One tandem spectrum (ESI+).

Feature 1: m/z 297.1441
m/z 69.034:3 [C4H5O+] / 70.066:7 [C4H8N+] / 72.082:26 [C4H10N+] / 81.034:3 [C5H5O+] / 84.045:5 [C4H6NO+] / 84.082:3 [C5H10N+] / 86.097:3 [C5H12N+] / 97.029:3 [C5H5O2+] / 110.072:3 / 114.056:8 [C5H8NO2+] / 124.040:4 [C6H6NO2+] / 136.076:4 [C8H10NO+] / 142.050:22 [C6H8NO3+] / 152.071:3 [C8H10NO2+] / 164.071:4 [C9H10NO2+] / 166.073:3 [C5H12NO5+] / 182.081:3 [C9H12NO3+] / 192.066:4 [C10H10NO3+] / 194.118:3 [C11H16NO2+] / 198.076:7 [C9H12NO4+ (C5H9NO lost)] / 210.076:4 [C10H12NO4+ (C4H9NO lost)] / 238.071:3 [C11H12NO5+ (C3H9N lost)] / 251.104:5 [C12H15N2O4+ (C2H6O lost)] / 251.140:7 [C13H19N2O3+ (CH2O2 lost)] / 279.100:5 / 279.136:6 [C14H19N2O4+ (H2O lost)] / 280.118:6 / 297.146:100 [C14H21N2O5+ precursor].
-> The ion is C14H21N2O5+. Eluted at 324 s.

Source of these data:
Source given for the study: cereal vinegar sediment (food)
Acquired on: Q Exactive HF-X
Preparation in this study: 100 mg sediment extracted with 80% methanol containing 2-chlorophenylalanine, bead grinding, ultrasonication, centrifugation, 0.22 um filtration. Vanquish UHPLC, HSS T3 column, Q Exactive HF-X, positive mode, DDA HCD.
Extract: 80% methanol
Material: cereal vinegar sediment
Method: positive mode, HSS T3, Q Exactive HF-X
Title: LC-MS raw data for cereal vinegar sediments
